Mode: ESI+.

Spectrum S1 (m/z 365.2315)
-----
55.0550(361) "C4H7+"
67.0549(924) "C5H7+"
69.0706(319) "C5H9+"
79.0548(745) "C6H7+"
81.0704(999) "C6H9+"
91.0546(978) "C7H7+"
93.0703(756) "C7H9+"
95.0859(387) "C7H11+"
105.0701(701) "C8H9+"
107.0858(541) "C8H11+"
109.1014(501) "C8H13+"
131.0855(271) "C10H11+"
133.1011(875) "C10H13+"
135.0803(285) "C9H11O+"
151.1116(429) "C10H15O+"
273.1845(450) "C18H25O2+ (C3H8O3 lost)"
291.1951(317) "C18H27O3+ (C3H6O2 lost)"
365.2318(689) "C21H33O5+ (precursor)"
-----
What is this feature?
The ion is C21H33O5+. Estimated probability 1.00. Collision energy 27.5.

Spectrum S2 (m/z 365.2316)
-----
55.0550(328) "C4H7+"
67.0549(375) "C5H7+"
69.0706(424) "C5H9+"
79.0548(324) "C6H7+"
81.0705(315) "C6H9+"
91.0547(219) "C7H7+"
93.0703(231) "C7H9+"
95.0859(173) "C7H11+"
97.0288(189) "C5H5O2+"
97.1015(160) "C7H13+"
105.0702(157) "C8H9+"
107.0858(190) "C8H11+"
119.0856(162) "C9H11+"
125.0961(158) "C8H13O+"
223.1325(299) "C13H19O3+"
273.1847(211) "C18H25O2+ (C3H8O3 lost)"
291.1950(999) "C18H27O3+ (C3H6O2 lost)"
365.2312(722) "C21H33O5+ (precursor)"
-----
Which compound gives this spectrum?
The ion is C21H33O5+. Estimated probability 0.99. Collision energy 27.5.

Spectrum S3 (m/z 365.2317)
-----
57.0343(487) "C3H5O+"
67.0549(460) "C5H7+"
79.0548(245) "C6H7+"
81.0705(223) "C6H9+"
85.0653(364) "C5H9O+"
91.0546(254) "C7H7+"
93.0703(210) "C7H9+"
95.0495(570) "C6H7O+"
95.0859(133) "C7H11+"
105.0701(193) "C8H9+"
107.0858(158) "C8H11+"
109.0650(550) "C7H9O+"
113.0599(999) "C6H9O2+"
131.0854(135) "C10H11+"
135.0803(368) "C9H11O+"
217.1583(142) "C15H21O+"
273.1844(255) "C18H25O2+ (C3H8O3 lost)"
291.1949(297) "C18H27O3+ (C3H6O2 lost)"
-----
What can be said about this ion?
The ion is C21H33O5+. Estimated probability 0.99. Collision energy 27.5.

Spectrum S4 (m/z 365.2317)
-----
67.0550(946) "C5H7+"
69.0706(412) "C5H9+"
79.0548(872) "C6H7+"
81.0705(994) "C6H9+"
91.0547(941) "C7H7+"
93.0703(911) "C7H9+"
95.0496(387) "C6H7O+"
95.0860(459) "C7H11+"
105.0701(776) "C8H9+"
107.0859(559) "C8H11+"
109.1013(455) "C8H13+"
119.0857(402) "C9H11+"
131.0856(369) "C10H11+"
133.1011(726) "C10H13+"
135.0804(433) "C9H11O+"
273.1844(659) "C18H25O2+ (C3H8O3 lost)"
291.1949(470) "C18H27O3+ (C3H6O2 lost)"
365.2318(999) "C21H33O5+ (precursor)"
-----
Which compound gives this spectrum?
The ion is C21H33O5+. Estimated probability 1.00. Collision energy 27.5.

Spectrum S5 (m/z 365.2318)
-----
55.0550(381) "C4H7+"
59.0499(375) "C3H7O+"
67.0549(900) "C5H7+"
69.0705(404) "C5H9+"
79.0548(711) "C6H7+"
81.0704(999) "C6H9+"
91.0546(914) "C7H7+"
93.0703(723) "C7H9+"
95.0860(373) "C7H11+"
105.0701(743) "C8H9+"
107.0857(556) "C8H11+"
109.1015(439) "C8H13+"
119.0857(340) "C9H11+"
133.1011(847) "C10H13+"
151.1116(400) "C10H15O+"
273.1848(478) "C18H25O2+ (C3H8O3 lost)"
291.1949(559) "C18H27O3+ (C3H6O2 lost)"
365.2327(607) "C21H33O5+ (precursor)"
-----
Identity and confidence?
The ion is C21H33O5+. Estimated probability 1.00. Collision energy 27.5.

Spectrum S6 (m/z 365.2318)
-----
57.0343(469) "C3H5O+"
67.0549(447) "C5H7+"
79.0548(215) "C6H7+"
81.0704(187) "C6H9+"
85.0653(393) "C5H9O+"
91.0547(218) "C7H7+"
93.0703(165) "C7H9+"
95.0495(577) "C6H7O+"
95.0858(123) "C7H11+"
105.0701(188) "C8H9+"
107.0858(131) "C8H11+"
109.0650(462) "C7H9O+"
113.0599(999) "C6H9O2+"
131.0854(129) "C10H11+"
135.0803(297) "C9H11O+"
217.1585(129) "C15H21O+"
273.1850(180) "C18H25O2+ (C3H8O3 lost)"
291.1950(271) "C18H27O3+ (C3H6O2 lost)"
-----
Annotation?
The ion is C21H33O5+. Estimated probability 0.99. Collision energy 27.5.

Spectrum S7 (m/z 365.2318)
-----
55.0550(333) "C4H7+"
67.0550(363) "C5H7+"
69.0343(148) "C4H5O+"
69.0706(424) "C5H9+"
79.0549(310) "C6H7+"
81.0705(284) "C6H9+"
83.0862(144) "C6H11+"
91.0547(186) "C7H7+"
93.0704(234) "C7H9+"
97.0288(197) "C5H5O2+"
97.1016(186) "C7H13+"
107.0858(167) "C8H11+"
119.0858(165) "C9H11+"
125.0962(174) "C8H13O+"
223.1327(367) "C13H19O3+"
273.1846(156) "C18H25O2+ (C3H8O3 lost)"
291.1951(999) "C18H27O3+ (C3H6O2 lost)"
365.2318(383) "C21H33O5+ (precursor)"
-----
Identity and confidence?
The ion is C21H33O5+. Estimated probability 0.99. Collision energy 27.5.

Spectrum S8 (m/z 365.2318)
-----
55.0550(254) "C4H7+"
57.0343(158) "C3H5O+"
67.0550(330) "C5H7+"
69.0706(479) "C5H9+"
79.0548(226) "C6H7+"
81.0705(209) "C6H9+"
91.0547(123) "C7H7+"
93.0704(205) "C7H9+"
95.0496(144) "C6H7O+"
97.0287(130) "C5H5O2+"
107.0857(139) "C8H11+"
113.0599(216) "C6H9O2+"
125.0961(120) "C8H13O+"
135.0802(115) "C9H11O+"
223.1327(219) "C13H19O3+"
273.1849(166) "C18H25O2+ (C3H8O3 lost)"
291.1952(999) "C18H27O3+ (C3H6O2 lost)"
365.2314(258) "C21H33O5+ (precursor)"
-----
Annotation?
The ion is C21H33O5+. Estimated probability 0.99. Collision energy 27.5.

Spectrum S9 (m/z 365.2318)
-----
57.0343(426) "C3H5O+"
67.0549(482) "C5H7+"
79.0548(243) "C6H7+"
81.0705(212) "C6H9+"
85.0653(412) "C5H9O+"
91.0546(217) "C7H7+"
93.0703(255) "C7H9+"
95.0496(603) "C6H7O+"
95.0860(156) "C7H11+"
105.0701(218) "C8H9+"
107.0859(169) "C8H11+"
109.0650(579) "C7H9O+"
113.0599(999) "C6H9O2+"
131.0856(166) "C10H11+"
135.0803(460) "C9H11O+"
217.1587(162) "C15H21O+"
273.1845(309) "C18H25O2+ (C3H8O3 lost)"
291.1950(341) "C18H27O3+ (C3H6O2 lost)"
-----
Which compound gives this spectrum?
The ion is C21H33O5+. Estimated probability 0.99. Collision energy 27.5.

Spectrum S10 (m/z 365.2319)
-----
55.0550(304) "C4H7+"
67.0549(345) "C5H7+"
69.0342(140) "C4H5O+"
69.0706(496) "C5H9+"
79.0548(309) "C6H7+"
81.0705(275) "C6H9+"
91.0546(203) "C7H7+"
93.0703(250) "C7H9+"
95.0859(157) "C7H11+"
97.0288(187) "C5H5O2+"
97.1016(169) "C7H13+"
105.0702(162) "C8H9+"
107.0858(183) "C8H11+"
125.0961(166) "C8H13O+"
223.1326(298) "C13H19O3+"
273.1847(192) "C18H25O2+ (C3H8O3 lost)"
291.1950(999) "C18H27O3+ (C3H6O2 lost)"
365.2321(346) "C21H33O5+ (precursor)"
-----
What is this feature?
The ion is C21H33O5+. Estimated probability 0.99. Collision energy 27.5.

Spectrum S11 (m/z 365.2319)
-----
55.0550(282) "C4H7+"
57.0343(543) "C3H5O+"
67.0549(662) "C5H7+"
69.0705(479) "C5H9+"
79.0548(419) "C6H7+"
81.0704(392) "C6H9+"
85.0653(370) "C5H9O+"
91.0547(322) "C7H7+"
93.0703(330) "C7H9+"
95.0496(539) "C6H7O+"
105.0701(235) "C8H9+"
107.0858(193) "C8H11+"
109.0650(443) "C7H9O+"
113.0599(999) "C6H9O2+"
135.0803(312) "C9H11O+"
273.1848(261) "C18H25O2+ (C3H8O3 lost)"
291.1950(962) "C18H27O3+ (C3H6O2 lost)"
365.2318(388) "C21H33O5+ (precursor)"
-----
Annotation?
The ion is C21H33O5+. Estimated probability 0.99. Collision energy 27.5.

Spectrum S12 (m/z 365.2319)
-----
55.0550(330) "C4H7+"
67.0549(525) "C5H7+"
69.0706(454) "C5H9+"
79.0548(446) "C6H7+"
81.0704(450) "C6H9+"
91.0546(346) "C7H7+"
93.0703(339) "C7H9+"
95.0859(221) "C7H11+"
97.1015(199) "C7H13+"
105.0701(294) "C8H9+"
107.0858(267) "C8H11+"
109.1015(213) "C8H13+"
119.0856(181) "C9H11+"
133.1010(244) "C10H13+"
223.1326(328) "C13H19O3+"
273.1847(284) "C18H25O2+ (C3H8O3 lost)"
291.1950(999) "C18H27O3+ (C3H6O2 lost)"
365.2318(652) "C21H33O5+ (precursor)"
-----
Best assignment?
The ion is C21H33O5+. Estimated probability 0.99. Collision energy 27.5.

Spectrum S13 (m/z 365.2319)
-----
55.0550(373) "C4H7+"
67.0549(420) "C5H7+"
69.0706(612) "C5H9+"
79.0548(374) "C6H7+"
81.0704(345) "C6H9+"
91.0547(228) "C7H7+"
93.0703(258) "C7H9+"
97.0288(174) "C5H5O2+"
97.1015(227) "C7H13+"
105.0701(209) "C8H9+"
107.0857(229) "C8H11+"
109.1013(166) "C8H13+"
119.0856(193) "C9H11+"
125.0961(192) "C8H13O+"
223.1325(242) "C13H19O3+"
273.1849(230) "C18H25O2+ (C3H8O3 lost)"
291.1949(999) "C18H27O3+ (C3H6O2 lost)"
365.2318(451) "C21H33O5+ (precursor)"
-----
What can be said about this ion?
The ion is C21H33O5+. Estimated probability 0.99. Collision energy 27.5.

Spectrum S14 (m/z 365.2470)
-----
67.0550(357) "C5H7+"
79.0549(280) "C6H7+"
81.0704(346) "C6H9+"
91.0547(371) "C7H7+"
93.0703(410) "C7H9+"
95.0496(412) "C6H7O+"
95.0860(262) "C7H11+"
105.0701(557) "C8H9+"
107.0859(296) "C8H11+"
119.0857(449) "C9H11+"
121.1014(328) "C9H13+"
131.0854(326) "C10H11+"
143.0854(336) "C11H11+"
145.1012(399) "C11H13+"
157.1011(322) "C12H13+"
173.1322(338) "C13H17+"
347.2367(267) "C25H31O+ (H2O lost)"
365.2471(999) "C25H33O2+ (precursor)"
-----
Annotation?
The ion is C25H33O2+. Estimated probability 1.00. Collision energy 27.5.

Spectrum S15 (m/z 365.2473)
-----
67.0549(377) "C5H7+"
69.0706(353) "C5H9+"
79.0548(320) "C6H7+"
81.0704(382) "C6H9+"
91.0545(395) "C7H7+"
93.0704(440) "C7H9+"
95.0496(530) "C6H7O+"
95.0860(304) "C7H11+"
105.0701(549) "C8H9+"
107.0857(386) "C8H11+"
119.0855(477) "C9H11+"
121.1012(361) "C9H13+"
131.0854(282) "C10H11+"
145.1010(316) "C11H13+"
157.1010(313) "C12H13+"
171.1165(290) "C13H15+"
183.1168(261) "C14H15+"
365.2473(999) "C25H33O2+ (precursor)"
-----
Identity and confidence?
The ion is C25H33O2+. Estimated probability 1.00. Collision energy 27.5.

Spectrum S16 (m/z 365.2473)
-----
67.0549(377) "C5H7+"
69.0706(353) "C5H9+"
79.0548(320) "C6H7+"
81.0704(382) "C6H9+"
91.0545(395) "C7H7+"
93.0704(440) "C7H9+"
95.0496(530) "C6H7O+"
95.0860(304) "C7H11+"
105.0701(549) "C8H9+"
107.0857(386) "C8H11+"
119.0855(477) "C9H11+"
121.1012(361) "C9H13+"
131.0854(282) "C10H11+"
145.1010(316) "C11H13+"
157.1010(313) "C12H13+"
171.1165(290) "C13H15+"
183.1168(261) "C14H15+"
365.2473(999) "C25H33O2+ (precursor)"
-----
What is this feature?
The ion is C25H33O2+. Estimated probability 1.00. Collision energy 27.5.

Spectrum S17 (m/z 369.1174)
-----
89.0392(69) "C7H5+"
117.0337(144) "C8H5O+"
145.0283(489) "C9H5O2+"
149.0595(73) "C9H9O2+"
177.0545(999) "C10H9O3+"
-----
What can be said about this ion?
C17H20O9, seen as [M+H]+. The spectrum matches 4-Feruloylquinic acid, COc1cc(C=CC(=O)OC2C(O)CC(O)(C(=O)O)CC2O)ccc1O (MSI level 2). The spectrum does not separate it from 3-O-Feruloylquinic acid (COc1cc(C=CC(=O)OC2CC(O)(C(=O)O)CC(O)C2O)ccc1O). Compound class: Organooxygen compounds. Collision energy 27.5.

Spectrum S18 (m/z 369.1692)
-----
79.0548(380) "C6H7+"
91.0546(100) "C7H7+"
105.0701(358) "C8H9+"
107.0494(615) "C7H7O+"
121.1014(75) "C9H13+"
124.0519(122) "C7H8O2+•"
133.0647(253) "C9H9O+"
137.0597(78) "C8H9O2+"
147.0439(99) "C9H7O2+"
161.0596(316) "C10H9O2+"
161.0960(75) "C11H13O+"
167.0701(999) "C9H11O3+"
171.0805(112) "C12H11O+"
174.0675(80)
189.0908(705) "C12H13O2+"
193.0857(146) "C11H13O3+"
215.1063(98) "C14H15O2+"
369.1701(328) "C22H25O5+ (precursor)"
-----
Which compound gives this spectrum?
The ion is C22H25O5+. Likely class: Isoflavonoids. Estimated probability 1.00. Collision energy 27.5.

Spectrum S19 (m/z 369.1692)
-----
67.0549(119) "C5H7+"
79.0548(380) "C6H7+"
81.0705(101) "C6H9+"
91.0547(150) "C7H7+"
93.0703(119) "C7H9+"
105.0701(389) "C8H9+"
107.0494(574) "C7H7O+"
115.0545(98) "C9H7+"
133.0647(247) "C9H9O+"
143.0853(99) "C11H11+"
161.0596(371) "C10H9O2+"
167.0701(999) "C9H11O3+"
171.0800(134) "C12H11O+"
174.0674(116) "C11H10O2+•"
189.0908(597) "C12H13O2+"
193.0857(163) "C11H13O3+"
215.1066(100) "C14H15O2+"
369.1699(379) "C22H25O5+ (precursor)"
-----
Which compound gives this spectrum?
The ion is C22H25O5+. Likely class: Isoflavonoids. Estimated probability 1.00. Collision energy 27.5.

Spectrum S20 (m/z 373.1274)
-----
81.0704(81) "C6H9+"
91.0547(127) "C7H7+"
97.0653(126) "C6H9O+"
105.0702(69) "C8H9+"
119.0493(74) "C8H7O+"
122.0362(103) "C7H6O2+•"
137.0596(999) "C8H9O2+"
147.0441(86) "C9H7O2+"
173.0595(187) "C11H9O2+"
201.0544(468) "C12H9O3+"
207.0639(98)
219.0650(75) "C12H11O4+"
231.0650(80) "C13H11O4+"
265.0858(85) "C17H13O3+"
307.0977(97)
325.1060(164) "C19H17O5+ (CH4O2 lost)"
337.1077(88) "C20H17O5+ (2 H2O lost)"
355.1165(84) "C20H19O6+ (H2O lost)"
-----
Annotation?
Ion formula probably C20H21O7+. Estimated probability 0.65. Collision energy 27.5.

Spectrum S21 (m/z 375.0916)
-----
69.0341(35)
81.0340(43) "C5H5O+"
85.0291(61) "C4H5O2+"
109.0287(36)
127.0390(999) "C6H7O3+"
137.0598(37)
151.0753(77) "C9H11O2+"
178.0625(42)
181.0857(176) "C10H13O3+"
209.0807(110) "C11H13O4+"
329.0652(138)
-----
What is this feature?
The ion is C15H19O11+. Estimated probability 1.00. Collision energy 27.5.

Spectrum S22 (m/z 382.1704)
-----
69.0341(204) "C4H5O+"
72.0450(300) "C3H6NO+"
81.0340(200) "C5H5O+"
85.0289(325) "C4H5O2+"
90.0554(651) "C3H8NO2+"
109.0285(286) "C6H5O2+"
116.0344(192) "C4H6NO3+"
124.0758(244) "C7H10NO+"
127.0393(269) "C6H7O3+"
142.0864(193) "C7H12NO2+"
147.0437(238) "C9H7O2+"
184.0965(343) "C9H14NO3+"
190.0862(191) "C11H12NO2+"
202.1071(999) "C9H16NO4+"
220.1176(459) "C9H18NO5+"
262.1282(212) "C11H20NO6+"
328.1385(398) "C15H22NO7+ (3 H2O lost)"
364.1598(270) "C15H26NO9+ (H2O lost)"
-----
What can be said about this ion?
The ion is C15H28NO10+. Estimated probability 1.00. Collision energy 27.5.

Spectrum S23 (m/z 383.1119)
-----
97.0651(88) "C6H9O+"
137.0232(240) "C7H5O3+"
149.0231(50) "C8H5O3+"
187.0390(64) "C11H7O3+"
189.0543(79) "C11H9O3+"
213.0545(85) "C13H9O3+"
215.0336(90) "C12H7O4+"
241.0497(44) "C14H9O4+"
255.0650(50) "C15H11O4+"
257.0446(65) "C14H9O5+"
269.0441(31) "C15H9O5+"
283.0599(161) "C16H11O5+"
285.0394(99) "C15H9O6+ (C6H10O lost)"
287.0542(53) "C15H11O6+ (C6H8O lost)"
297.0392(42) "C16H9O6+ (C5H10O lost)"
311.0907(61) "C18H15O5+ (C3H4O2 lost)"
339.0860(150) "C19H15O6+ (C2H4O lost)"
383.1118(999) "C21H19O7+ (precursor)"
-----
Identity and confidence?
Ion formula probably C21H19O7+. Estimated probability 0.83. Collision energy 27.5.

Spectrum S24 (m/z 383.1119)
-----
69.0706(47) "C5H9+"
97.0288(144) "C5H5O2+"
97.0652(114) "C6H9O+"
137.0231(304) "C7H5O3+"
150.0309(94) "C8H6O3+•"
187.0388(244) "C11H7O3+"
188.0465(65) "C11H8O3+•"
189.0544(258) "C11H9O3+"
213.0543(99) "C13H9O3+"
215.0336(185) "C12H7O4+"
241.0490(94) "C14H9O4+"
257.0442(88) "C14H9O5+"
268.0361(59) "C15H8O5+•"
269.0441(119) "C15H9O5+"
285.0390(198) "C15H9O6+ (C6H10O lost)"
286.0466(428) "C15H10O6+•"
287.0543(265) "C15H11O6+ (C6H8O lost)"
383.1116(999) "C21H19O7+ (precursor)"
-----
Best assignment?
The ion is C21H19O7+. Estimated probability 0.95. Collision energy 27.5.

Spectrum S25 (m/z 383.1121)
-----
67.0549(79) "C5H7+"
69.0706(37) "C5H9+"
97.0650(54) "C6H9O+"
109.1014(55)
153.0182(100) "C7H5O4+"
229.0493(249) "C13H9O4+"
241.0495(82) "C14H9O4+"
253.0495(37) "C15H9O4+"
255.0643(35) "C15H11O4+"
257.0439(125) "C14H9O5+"
269.0444(55) "C15H9O5+"
283.0598(140) "C16H11O5+"
285.0389(164) "C15H9O6+ (C6H10O lost)"
286.0467(150) "C15H10O6+•"
287.0545(59) "C15H11O6+ (C6H8O lost)"
297.0389(590) "C16H9O6+ (C5H10O lost)"
339.0860(382) "C19H15O6+ (C2H4O lost)"
383.1118(999) "C21H19O7+ (precursor)"
-----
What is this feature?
The ion is C21H19O7+. Estimated probability 0.99. Collision energy 27.5.

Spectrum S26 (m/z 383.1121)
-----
67.0549(198) "C5H7+"
81.0704(46) "C6H9+"
97.0652(93) "C6H9O+"
109.1015(132)
153.0181(85) "C7H5O4+"
229.0493(233) "C13H9O4+"
241.0495(95) "C14H9O4+"
253.0497(51) "C15H9O4+"
257.0442(129) "C14H9O5+"
269.0444(48) "C15H9O5+"
283.0597(186) "C16H11O5+"
285.0395(148) "C15H9O6+ (C6H10O lost)"
287.0541(72) "C15H11O6+ (C6H8O lost)"
297.0390(830) "C16H9O6+ (C5H10O lost)"
298.0426(49)
309.0754(52) "C18H13O5+ (C3H6O2 lost)"
339.0859(527) "C19H15O6+ (C2H4O lost)"
383.1120(999) "C21H19O7+ (precursor)"
-----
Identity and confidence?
The ion is C21H19O7+. Estimated probability 0.99. Collision energy 27.5.

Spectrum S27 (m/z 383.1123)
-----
69.0706(42) "C5H9+"
79.0549(34)
97.0288(51) "C5H5O2+"
97.0652(55) "C6H9O+"
153.0181(999) "C7H5O4+"
239.0697(44) "C15H11O3+"
257.0804(37)
287.0540(60) "C15H11O6+ (C6H8O lost)"
298.0462(66)
311.0550(166) "C17H11O6+ (C4H8O lost)"
319.0964(43) "C20H15O4+ (CH2O2 + H2O lost)"
326.0778(59)
337.1064(37)
339.0860(113) "C19H15O6+ (C2H4O lost)"
347.0901(33)
365.1016(100) "C21H17O6+ (H2O lost)"
383.1114(425) "C21H19O7+ (precursor)"
-----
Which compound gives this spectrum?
The ion is C21H19O7+. Estimated probability 0.99. Collision energy 27.5.

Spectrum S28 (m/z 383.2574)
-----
67.0549(322) "C5H7+"
79.0548(357) "C6H7+"
81.0704(380) "C6H9+"
91.0546(464) "C7H7+"
93.0703(999) "C7H9+"
95.0859(334) "C7H11+"
105.0701(900) "C8H9+"
107.0858(499) "C8H11+"
119.0856(556) "C9H11+"
121.1013(499) "C9H13+"
123.0806(395) "C8H11O+"
133.1010(364) "C10H13+"
145.1010(450) "C11H13+"
151.0750(394) "C9H11O2+"
157.1009(474) "C12H13+"
165.0906(433) "C10H13O2+"
221.1531(676) "C14H21O2+"
383.2578(755) "C25H35O3+ (precursor)"
-----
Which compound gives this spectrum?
Ion C25H35O3+, likely [M+H]+ of C25H34O3; structure open. Likely class: Prenol lipids. Estimated probability 0.74. Collision energy 27.5.
Structure candidates for C25H34O3 [M+H]+, most likely first: 5,6-epoxy-3-hydroxy-5,6-dihydro-12'-apo-beta-caroten-12'-al, CC(C=O)=CC=CC=C(C)C=CC=C(C)C=CC12OC1(C)CC(O)CC2(C)C: 25%; CC(C=O)=CC=CC=C(C)C=CC=C(C)C=C=C1C(C)(C)CC(O)CC1(C)O: 4%; CC(C=CC=C(C)C=CC1=C(C)C(=O)C(O)CC1(C)C)=CC=CC=C(C)CO (in silico): 3%; none of these: 68%

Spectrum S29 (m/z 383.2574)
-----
81.0704(365) "C6H9+"
91.0547(501) "C7H7+"
93.0703(999) "C7H9+"
95.0860(457) "C7H11+"
105.0702(819) "C8H9+"
107.0858(475) "C8H11+"
119.0856(595) "C9H11+"
121.1013(479) "C9H13+"
123.0805(372) "C8H11O+"
131.0856(353) "C10H11+"
133.1011(342) "C10H13+"
145.1009(418) "C11H13+"
151.0753(527) "C9H11O2+"
157.1011(503) "C12H13+"
165.0909(375) "C10H13O2+"
203.1431(399) "C14H19O+"
221.1534(939) "C14H21O2+"
383.2577(864) "C25H35O3+ (precursor)"
-----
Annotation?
Ion C25H35O3+, likely [M+H]+ of C25H34O3; structure open. Estimated probability 0.74. Collision energy 27.5.
Structure candidates for C25H34O3 [M+H]+, most likely first: 5,6-epoxy-3-hydroxy-5,6-dihydro-12'-apo-beta-caroten-12'-al, CC(C=O)=CC=CC=C(C)C=CC=C(C)C=CC12OC1(C)CC(O)CC2(C)C: 25%; CC(C=O)=CC=CC=C(C)C=CC=C(C)C=C=C1C(C)(C)CC(O)CC1(C)O: 4%; CC(C=CC=C(C)C=CC1=C(C)C(=O)C(O)CC1(C)C)=CC=CC=C(C)CO (in silico): 3%; none of these: 68%
